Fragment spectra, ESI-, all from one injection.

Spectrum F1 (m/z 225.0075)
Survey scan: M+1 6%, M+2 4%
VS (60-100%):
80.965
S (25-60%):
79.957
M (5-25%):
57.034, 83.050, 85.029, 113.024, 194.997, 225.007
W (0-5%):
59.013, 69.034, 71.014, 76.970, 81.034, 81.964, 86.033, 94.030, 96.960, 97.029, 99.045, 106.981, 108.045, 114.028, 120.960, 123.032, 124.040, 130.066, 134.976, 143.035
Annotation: Composition C6H9O7S-; not identified further. Retention time: 11.4 min. CE 77.
Peak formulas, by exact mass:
57.034: C3H5O- (loss of C3H4O6S)
80.965: HO3S- (loss of C6H8O4)
83.050: C5H7O- (loss of CH2O6S)
85.029: C4H5O2- (loss of C2H4O5S)
113.024: C5H5O3- (loss of CH4O4S)
194.997: C5H7O6S- (loss of CH2O)
225.007: C6H9O7S- precursor

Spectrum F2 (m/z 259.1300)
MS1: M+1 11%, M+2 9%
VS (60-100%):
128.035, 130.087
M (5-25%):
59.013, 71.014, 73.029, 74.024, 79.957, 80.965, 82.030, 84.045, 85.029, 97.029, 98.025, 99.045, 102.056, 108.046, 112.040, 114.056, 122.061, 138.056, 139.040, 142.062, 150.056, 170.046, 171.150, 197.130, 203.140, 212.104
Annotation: Composition C11H19N2O5-; not identified further. Likely class: Carboxylic acids and derivatives. Retention time: 11.4 min. CE 77.
Peak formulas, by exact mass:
59.013: C2H3O2-
71.014: C3H3O2- (loss of C8H16N2O3)
73.029: C3H5O2- (loss of C8H14N2O3)
74.024: C2H4NO2- (loss of C9H15NO3)
82.030: C4H4NO- (loss of C7H15NO4)
84.045: C4H6NO- (loss of C7H13NO4)
85.029: C4H5O2- (loss of C7H14N2O3)
97.029: C5H5O2- (loss of C6H14N2O3)
98.025: C4H4NO2- (loss of C7H15NO3)
99.045: C5H7O2- (loss of C6H12N2O3)
102.056: C4H8NO2- (loss of C7H11NO3)
108.046: C6H6NO- (loss of C5H13NO4)
112.040: C5H6NO2- (loss of C6H13NO3)
114.056: C5H8NO2- (loss of C6H11NO3)
122.061: C7H8NO- (loss of C4H11NO4)
128.035: C5H6NO3- (loss of C6H13NO2)
130.087: C6H12NO2- (loss of C5H7NO3)
138.056: C7H8NO2- (loss of C4H11NO3)
139.040: C7H7O3- (loss of C4H12N2O2)
150.056: C8H8NO2- (loss of C3H11NO3)
170.046: C7H8NO4- (loss of C4H11NO)
171.150: C9H19N2O- (loss of C2O4)
197.130: C10H17N2O2- (loss of CH2O3)
203.140: C9H19N2O3- (loss of C2O2)

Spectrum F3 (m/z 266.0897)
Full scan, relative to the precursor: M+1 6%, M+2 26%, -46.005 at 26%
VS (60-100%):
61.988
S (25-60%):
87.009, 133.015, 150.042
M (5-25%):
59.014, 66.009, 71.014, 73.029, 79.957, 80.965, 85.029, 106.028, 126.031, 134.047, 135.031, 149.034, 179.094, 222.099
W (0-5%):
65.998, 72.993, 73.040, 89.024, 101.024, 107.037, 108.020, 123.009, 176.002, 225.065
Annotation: Composition C10H12N5O4-; not identified further. Retention time: 11.5 min. CE 77.
Peak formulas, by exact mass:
59.014: C2H3O2-
71.014: C3H3O2- (loss of C7H9N5O2)
73.029: C3H5O2- (loss of C7H7N5O2)
85.029: C4H5O2- (loss of C6H7N5O2)
87.009: C3H3O3- (loss of C7H9N5O)
89.024: C3H5O3- (loss of C7H7N5O)
101.024: C4H5O3- (loss of C6H7N5O)
106.028: C4H2N4-•
107.037: C4H3N4- (loss of C6H9NO4)
108.020: C4H2N3O- (loss of C6H10N2O3)
126.031: C4H4N3O2- (loss of C6H8N2O2)
134.047: C5H4N5- (loss of C5H8O4)
135.031: C5H3N4O- (loss of C5H9NO3)
149.034: C5H3N5O-•
150.042: C5H4N5O- (loss of C5H8O3)
179.094: C8H11N4O- (loss of C2HNO3)
222.099: C9H12N5O2- (loss of CO2)

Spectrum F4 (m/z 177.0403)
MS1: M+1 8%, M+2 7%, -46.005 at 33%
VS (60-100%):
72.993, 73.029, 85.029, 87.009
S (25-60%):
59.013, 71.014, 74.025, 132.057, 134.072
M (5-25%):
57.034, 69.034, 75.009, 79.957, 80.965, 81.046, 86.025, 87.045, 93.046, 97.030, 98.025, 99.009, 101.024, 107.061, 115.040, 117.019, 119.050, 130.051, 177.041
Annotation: Composition C6H9O6-; not identified further. Retention time: 11.5 min. CE 77.
Peak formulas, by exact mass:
57.034: C3H5O- (loss of C3H4O5)
59.013: C2H3O2- (loss of C4H6O4)
69.034: C4H5O- (loss of C2H4O5)
71.014: C3H3O2- (loss of C3H6O4)
72.993: C2HO3- (loss of C4H8O3)
73.029: C3H5O2- (loss of C3H4O4)
75.009: C2H3O3- (loss of C4H6O3)
85.029: C4H5O2- (loss of C2H4O4)
87.009: C3H3O3- (loss of C3H6O3)
87.045: C4H7O2- (loss of C2H2O4)
97.030: C5H5O2- (loss of CH4O4)
99.009: C4H3O3- (loss of C2H6O3)
101.024: C4H5O3- (loss of C2H4O3)
115.040: C5H7O3- (loss of CH2O3)
117.019: C4H5O4- (loss of C2H4O2)
177.041: C6H9O6- precursor

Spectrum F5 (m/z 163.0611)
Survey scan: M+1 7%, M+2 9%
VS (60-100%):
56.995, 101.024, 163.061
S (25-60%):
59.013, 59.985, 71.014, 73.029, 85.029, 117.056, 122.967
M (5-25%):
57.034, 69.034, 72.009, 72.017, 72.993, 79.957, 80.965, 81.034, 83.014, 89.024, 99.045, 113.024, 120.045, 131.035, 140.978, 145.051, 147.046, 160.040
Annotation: Composition C6H11O5-; not identified further. Retention time: 11.5 min. CE 77.
Peak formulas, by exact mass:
57.034: C3H5O- (loss of C3H6O4)
59.013: C2H3O2- (loss of C4H8O3)
69.034: C4H5O- (loss of C2H6O4)
71.014: C3H3O2- (loss of C3H8O3)
72.993: C2HO3- (loss of C4H10O2)
73.029: C3H5O2- (loss of C3H6O3)
81.034: C5H5O- (loss of CH6O4)
83.014: C4H3O2- (loss of C2H8O3)
85.029: C4H5O2- (loss of C2H6O3)
89.024: C3H5O3- (loss of C3H6O2)
99.045: C5H7O2- (loss of CH2O2 + H2O)
101.024: C4H5O3- (loss of C2H6O2)
113.024: C5H5O3- (loss of CH6O2)
117.056: C5H9O3- (loss of CH2O2)
131.035: C5H7O4- (loss of CH4O)
145.051: C6H9O4- (loss of H2O)
163.061: C6H11O5- precursor

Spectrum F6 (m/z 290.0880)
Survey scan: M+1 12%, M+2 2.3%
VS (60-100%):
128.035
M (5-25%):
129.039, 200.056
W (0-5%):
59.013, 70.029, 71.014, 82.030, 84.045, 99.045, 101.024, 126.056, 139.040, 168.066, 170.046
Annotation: Ion C11H16NO8-, likely [M-H]- of C11H17NO8; structure open. Likely class: Carboxylic acids and derivatives. Retention time: 11.5 min. CE 77.
Peak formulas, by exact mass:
128.035: C5H6NO3- (loss of C6H10O5)
170.046: C7H8NO4- (loss of C4H8O4)
200.056: C8H10NO5- (loss of C3H6O3)
Candidates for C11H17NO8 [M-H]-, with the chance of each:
N-Fructosyl pyroglutamate, O=C(O)C1CCC(=O)N1CC1(O)OC(CO)C(O)C1O (0.30)
O=C(O)C1CCC(=O)N1CC1(O)OCC(O)C(O)C1O (0.17)
O=C(CN1C(=O)CCC1C(=O)O)C(O)C(O)C(O)CO (0.05)
none of these (0.48)

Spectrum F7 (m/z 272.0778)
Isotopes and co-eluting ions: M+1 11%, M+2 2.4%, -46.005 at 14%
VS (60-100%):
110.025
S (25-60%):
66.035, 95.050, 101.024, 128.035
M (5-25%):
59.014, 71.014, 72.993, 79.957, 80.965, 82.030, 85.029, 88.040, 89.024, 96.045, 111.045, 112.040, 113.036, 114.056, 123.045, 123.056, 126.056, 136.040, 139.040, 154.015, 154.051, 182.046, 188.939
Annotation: Composition C11H14NO7-; not identified further. This ion alone may not settle the call. Retention time: 11.5 min. CE 77.
Peak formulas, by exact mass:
59.014: C2H3O2-
66.035: C4H4N-
71.014: C3H3O2-
72.993: C2HO3- (loss of C9H13NO4)
82.030: C4H4NO- (loss of C7H10O6)
85.029: C4H5O2- (loss of C7H9NO5)
88.040: C3H6NO2- (loss of C8H8O5)
89.024: C3H5O3- (loss of C8H9NO4)
95.050: C6H7O- (loss of C5H7NO6)
96.045: C5H6NO- (loss of C6H8O6)
101.024: C4H5O3- (loss of C7H9NO4)
110.025: C5H4NO2- (loss of C6H10O5)
111.045: C6H7O2- (loss of C5H7NO5)
112.040: C5H6NO2- (loss of C6H8O5)
114.056: C5H8NO2- (loss of C6H6O5)
123.045: C7H7O2- (loss of C4H7NO5)
126.056: C6H8NO2- (loss of C5H6O5)
128.035: C5H6NO3- (loss of C6H8O4)
136.040: C7H6NO2- (loss of C4H8O5)
139.040: C7H7O3- (loss of C4H7NO4)
154.015: C6H4NO4- (loss of C5H10O3)
154.051: C7H8NO3- (loss of C4H6O4)
182.046: C8H8NO4- (loss of C3H6O3)

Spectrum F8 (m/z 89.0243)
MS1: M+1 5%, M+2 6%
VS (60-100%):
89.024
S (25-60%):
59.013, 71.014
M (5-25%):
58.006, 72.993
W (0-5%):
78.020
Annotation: Composition C3H5O3-; not identified further. Likely class: Organooxygen compounds. Retention time: 11.6 min. CE 77.
Peak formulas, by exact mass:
59.013: C2H3O2- (loss of CH2O)
71.014: C3H3O2- (loss of H2O)
72.993: C2HO3- (loss of CH4)
89.024: C3H5O3- precursor

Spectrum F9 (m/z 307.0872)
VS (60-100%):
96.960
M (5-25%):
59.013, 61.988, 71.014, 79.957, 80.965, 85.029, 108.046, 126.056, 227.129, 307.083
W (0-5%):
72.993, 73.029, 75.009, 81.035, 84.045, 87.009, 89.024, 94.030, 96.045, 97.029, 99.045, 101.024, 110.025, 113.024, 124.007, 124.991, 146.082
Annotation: Ion C12H19O7S-, likely [M-H]- of C12H20O7S; structure open. Retention time: 11.6 min. CE 77.
Peak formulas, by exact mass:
59.013: C2H3O2-
71.014: C3H3O2-
75.009: C2H3O3-
80.965: HO3S-
85.029: C4H5O2-
96.960: HO4S-
227.129: C12H19O4- (loss of SO3)
307.083: C12H19O7S- precursor

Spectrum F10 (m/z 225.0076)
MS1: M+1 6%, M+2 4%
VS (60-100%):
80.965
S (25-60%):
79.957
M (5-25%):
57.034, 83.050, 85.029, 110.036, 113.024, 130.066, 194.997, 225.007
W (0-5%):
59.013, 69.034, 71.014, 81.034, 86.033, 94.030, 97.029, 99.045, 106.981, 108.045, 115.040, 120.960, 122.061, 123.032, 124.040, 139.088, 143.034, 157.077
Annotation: Composition C6H9O7S-; not identified further. Retention time: 11.6 min. CE 77.
Peak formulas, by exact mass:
57.034: C3H5O- (loss of C3H4O6S)
80.965: HO3S- (loss of C6H8O4)
83.050: C5H7O- (loss of CH2O6S)
85.029: C4H5O2- (loss of C2H4O5S)
106.981: C2H3O3S- (loss of C4H6O4)
113.024: C5H5O3- (loss of CH4O4S)
194.997: C5H7O6S- (loss of CH2O)
225.007: C6H9O7S- precursor

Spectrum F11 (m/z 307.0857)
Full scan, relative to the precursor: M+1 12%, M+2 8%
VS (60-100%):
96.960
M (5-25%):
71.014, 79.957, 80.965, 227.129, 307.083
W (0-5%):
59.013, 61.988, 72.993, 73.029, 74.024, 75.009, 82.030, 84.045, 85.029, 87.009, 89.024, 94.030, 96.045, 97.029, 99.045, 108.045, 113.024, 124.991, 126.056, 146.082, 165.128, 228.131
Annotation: Ion C12H19O7S-, likely [M-H]- of C12H20O7S; structure open. Retention time: 11.7 min. CE 77.
Peak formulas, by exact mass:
59.013: C2H3O2-
71.014: C3H3O2-
80.965: HO3S-
96.960: HO4S-
227.129: C12H19O4- (loss of SO3)
307.083: C12H19O7S- precursor

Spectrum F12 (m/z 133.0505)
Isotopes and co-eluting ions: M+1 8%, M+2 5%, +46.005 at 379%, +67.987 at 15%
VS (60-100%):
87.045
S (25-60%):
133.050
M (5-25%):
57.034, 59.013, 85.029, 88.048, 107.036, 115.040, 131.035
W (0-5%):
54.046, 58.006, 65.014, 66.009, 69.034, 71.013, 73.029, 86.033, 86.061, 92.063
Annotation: Composition C5H9O4-; not identified further. Retention time: 11.7 min. CE 77.
Peak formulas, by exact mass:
57.034: C3H5O- (loss of C2H4O3)
59.013: C2H3O2- (loss of C3H6O2)
85.029: C4H5O2- (loss of CH4O2)
87.045: C4H7O2- (loss of CH2O2)
115.040: C5H7O3- (loss of H2O)
133.050: C5H9O4- precursor

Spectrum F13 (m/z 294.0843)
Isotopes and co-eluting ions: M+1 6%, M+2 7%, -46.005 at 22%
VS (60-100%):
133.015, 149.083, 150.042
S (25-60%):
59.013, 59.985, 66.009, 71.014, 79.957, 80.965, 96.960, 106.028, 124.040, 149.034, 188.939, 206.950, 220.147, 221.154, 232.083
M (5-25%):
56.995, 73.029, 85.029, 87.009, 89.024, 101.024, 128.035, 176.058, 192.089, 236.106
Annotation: Composition C11H12N5O5-; not identified further. Retention time: 11.7 min. CE 77.
Peak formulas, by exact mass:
59.013: C2H3O2-
71.014: C3H3O2-
73.029: C3H5O2-
85.029: C4H5O2-
87.009: C3H3O3-
89.024: C3H5O3-
101.024: C4H5O3- (loss of C7H7N5O2)
106.028: C4H2N4-•
124.040: C6H6NO2- (loss of C5H6N4O3)
128.035: C5H6NO3- (loss of C6H6N4O2)
149.034: C5H3N5O-•
149.083: C7H9N4- (loss of C4H3NO5)
150.042: C5H4N5O- (loss of C6H8O4)
176.058: C7H6N5O- (loss of C4H6O4)
192.089: C8H10N5O- (loss of C3H2O4)
232.083: C10H10N5O2- (loss of CH2O3)

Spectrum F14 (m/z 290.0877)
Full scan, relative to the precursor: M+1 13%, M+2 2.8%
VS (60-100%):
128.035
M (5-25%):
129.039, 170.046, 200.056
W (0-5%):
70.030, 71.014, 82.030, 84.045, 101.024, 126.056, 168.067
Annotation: Ion C11H16NO8-, likely [M-H]- of C11H17NO8; structure open. Likely class: Carboxylic acids and derivatives. Retention time: 11.8 min. CE 77.
Peak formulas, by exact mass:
128.035: C5H6NO3- (loss of C6H10O5)
170.046: C7H8NO4- (loss of C4H8O4)
200.056: C8H10NO5- (loss of C3H6O3)
Candidates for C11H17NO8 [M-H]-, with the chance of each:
N-Fructosyl pyroglutamate, O=C(O)C1CCC(=O)N1CC1(O)OC(CO)C(O)C1O (0.30)
O=C(O)C1CCC(=O)N1CC1(O)OCC(O)C(O)C1O (0.17)
O=C(CN1C(=O)CCC1C(=O)O)C(O)C(O)C(O)CO (0.05)
none of these (0.48)

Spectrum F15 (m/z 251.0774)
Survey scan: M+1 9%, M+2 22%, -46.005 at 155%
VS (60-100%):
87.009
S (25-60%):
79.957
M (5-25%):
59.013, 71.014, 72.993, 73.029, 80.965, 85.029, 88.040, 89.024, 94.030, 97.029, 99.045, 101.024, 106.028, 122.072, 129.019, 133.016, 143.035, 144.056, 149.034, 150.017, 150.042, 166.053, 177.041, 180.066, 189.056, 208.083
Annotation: Composition C9H15O8-; not identified further. Retention time: 11.8 min. CE 77.
Peak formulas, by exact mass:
59.013: C2H3O2- (loss of C7H12O6)
71.014: C3H3O2- (loss of C6H12O6)
72.993: C2HO3- (loss of C7H14O5)
73.029: C3H5O2- (loss of C6H10O6)
85.029: C4H5O2- (loss of C5H10O6)
87.009: C3H3O3- (loss of C6H12O5)
89.024: C3H5O3- (loss of C6H10O5)
97.029: C5H5O2- (loss of C4H10O6)
99.045: C5H7O2- (loss of C4H8O6)
101.024: C4H5O3- (loss of C5H10O5)
129.019: C5H5O4- (loss of C4H10O4)
143.035: C6H7O4- (loss of C3H8O4)

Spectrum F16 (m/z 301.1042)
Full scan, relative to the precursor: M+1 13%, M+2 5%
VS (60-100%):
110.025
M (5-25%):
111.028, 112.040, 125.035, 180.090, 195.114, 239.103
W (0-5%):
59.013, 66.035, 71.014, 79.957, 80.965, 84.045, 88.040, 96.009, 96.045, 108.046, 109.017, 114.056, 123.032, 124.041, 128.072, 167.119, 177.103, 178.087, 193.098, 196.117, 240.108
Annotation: Tentative composition C12H17N2O7-. Retention time: 11.8 min. CE 77.
Peak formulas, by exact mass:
96.045: C5H6NO-
110.025: C5H4NO2- (loss of C7H13NO5)
112.040: C5H6NO2- (loss of C7H11NO5)
125.035: C5H5N2O2- (loss of C7H12O5)
128.072: C6H10NO2- (loss of C6H7NO5)
177.103: C10H13N2O- (loss of C2H4O6)
195.114: C10H15N2O2- (loss of C2H2O5)
239.103: C11H15N2O4- (loss of CH2O3)

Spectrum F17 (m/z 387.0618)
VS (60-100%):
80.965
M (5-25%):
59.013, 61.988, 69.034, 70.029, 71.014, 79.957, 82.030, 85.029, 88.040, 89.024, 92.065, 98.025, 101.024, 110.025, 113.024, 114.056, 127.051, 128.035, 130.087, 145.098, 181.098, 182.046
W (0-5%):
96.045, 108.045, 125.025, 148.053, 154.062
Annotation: Composition C12H19O12S-; not identified further. Retention time: 11.8 min. CE 77.
Peak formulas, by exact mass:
59.013: C2H3O2-
69.034: C4H5O-
71.014: C3H3O2-
80.965: HO3S-
85.029: C4H5O2-
89.024: C3H5O3-
101.024: C4H5O3-
113.024: C5H5O3-
125.025: C6H5O3-

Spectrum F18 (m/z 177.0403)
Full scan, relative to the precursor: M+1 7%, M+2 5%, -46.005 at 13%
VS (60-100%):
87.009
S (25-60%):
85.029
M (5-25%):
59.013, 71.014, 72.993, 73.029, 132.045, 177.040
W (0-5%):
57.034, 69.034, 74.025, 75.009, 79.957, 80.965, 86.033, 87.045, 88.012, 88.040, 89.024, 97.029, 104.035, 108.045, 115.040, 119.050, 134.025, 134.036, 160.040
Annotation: Composition C6H9O6-; not identified further. Retention time: 11.9 min. CE 77.
Peak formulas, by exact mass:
59.013: C2H3O2- (loss of C4H6O4)
71.014: C3H3O2- (loss of C3H6O4)
72.993: C2HO3- (loss of C4H8O3)
73.029: C3H5O2- (loss of C3H4O4)
85.029: C4H5O2- (loss of C2H4O4)
87.009: C3H3O3- (loss of C3H6O3)
177.040: C6H9O6- precursor

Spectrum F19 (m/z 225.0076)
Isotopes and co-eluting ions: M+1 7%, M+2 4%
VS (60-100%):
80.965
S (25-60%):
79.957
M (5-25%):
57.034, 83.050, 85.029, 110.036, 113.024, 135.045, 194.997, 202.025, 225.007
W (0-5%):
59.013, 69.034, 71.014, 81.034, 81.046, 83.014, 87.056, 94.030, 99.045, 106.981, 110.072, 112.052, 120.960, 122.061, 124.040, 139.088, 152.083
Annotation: Ion C6H9O7S-, likely [M-H]- of C6H10O7S; structure open. Retention time: 11.9 min. CE 77.
Peak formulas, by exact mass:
57.034: C3H5O- (loss of C3H4O6S)
80.965: HO3S- (loss of C6H8O4)
83.050: C5H7O- (loss of CH2O6S)
85.029: C4H5O2- (loss of C2H4O5S)
106.981: C2H3O3S- (loss of C4H6O4)
113.024: C5H5O3- (loss of CH4O4S)
194.997: C5H7O6S- (loss of CH2O)
225.007: C6H9O7S- precursor

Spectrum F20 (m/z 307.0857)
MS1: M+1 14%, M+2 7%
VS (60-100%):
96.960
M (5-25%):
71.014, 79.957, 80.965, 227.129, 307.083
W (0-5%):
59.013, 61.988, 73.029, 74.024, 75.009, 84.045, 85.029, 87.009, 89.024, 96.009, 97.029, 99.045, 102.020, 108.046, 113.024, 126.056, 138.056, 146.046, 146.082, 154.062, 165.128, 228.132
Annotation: Ion C12H19O7S-, likely [M-H]- of C12H20O7S; structure open. Retention time: 11.9 min. CE 77.
Peak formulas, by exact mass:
71.014: C3H3O2-
80.965: HO3S-
96.960: HO4S-
227.129: C12H19O4- (loss of SO3)
307.083: C12H19O7S- precursor

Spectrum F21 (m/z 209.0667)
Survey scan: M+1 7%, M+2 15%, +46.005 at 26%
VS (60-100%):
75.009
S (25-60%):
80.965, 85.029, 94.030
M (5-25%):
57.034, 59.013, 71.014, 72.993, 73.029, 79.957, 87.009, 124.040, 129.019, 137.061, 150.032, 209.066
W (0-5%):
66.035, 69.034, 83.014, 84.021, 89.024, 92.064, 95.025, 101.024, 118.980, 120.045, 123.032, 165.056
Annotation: Ion C7H13O7-, likely [M-H]- of C7H14O7; structure open. Retention time: 11.9 min. CE 77.
Peak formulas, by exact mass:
57.034: C3H5O- (loss of C4H8O6)
59.013: C2H3O2- (loss of C5H10O5)
69.034: C4H5O- (loss of C3H8O6)
71.014: C3H3O2- (loss of C4H10O5)
72.993: C2HO3- (loss of C5H12O4)
73.029: C3H5O2- (loss of C4H8O5)
75.009: C2H3O3- (loss of C5H10O4)
85.029: C4H5O2- (loss of C3H8O5)
87.009: C3H3O3- (loss of C4H10O4)
89.024: C3H5O3- (loss of C4H8O4)
129.019: C5H5O4- (loss of C2H8O3)
209.066: C7H13O7- precursor

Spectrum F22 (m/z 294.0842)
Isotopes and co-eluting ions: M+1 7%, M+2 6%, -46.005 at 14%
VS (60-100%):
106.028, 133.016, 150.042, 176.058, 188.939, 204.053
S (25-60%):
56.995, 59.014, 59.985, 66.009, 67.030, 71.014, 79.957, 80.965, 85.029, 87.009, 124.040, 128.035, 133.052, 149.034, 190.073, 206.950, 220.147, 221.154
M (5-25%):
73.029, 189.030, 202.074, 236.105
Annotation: Composition C11H12N5O5-; not identified further. Retention time: 12.0 min. CE 77.
Peak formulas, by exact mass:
59.014: C2H3O2-
67.030: C3H3N2-
71.014: C3H3O2-
73.029: C3H5O2-
85.029: C4H5O2-
87.009: C3H3O3-
106.028: C4H2N4-•
124.040: C6H6NO2- (loss of C5H6N4O3)
128.035: C5H6NO3- (loss of C6H6N4O2)
133.052: C6H5N4- (loss of C5H7NO5)
149.034: C5H3N5O-•
150.042: C5H4N5O- (loss of C6H8O4)
176.058: C7H6N5O- (loss of C4H6O4)
189.030: C9H5N2O3- (loss of C2H7N3O2)
190.073: C8H8N5O- (loss of C3H4O4)
202.074: C9H8N5O- (loss of C2H4O4)
204.053: C8H6N5O2- (loss of C3H6O3)

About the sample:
Species named by the depositors: Mus musculus
Instrument: Thermo Q Exactive Orbitrap
This injection: chromatography: HILIC; Merck SeQuant ZIC-pHILIC (150 x 2.1mm,5um); material: Feces
Study: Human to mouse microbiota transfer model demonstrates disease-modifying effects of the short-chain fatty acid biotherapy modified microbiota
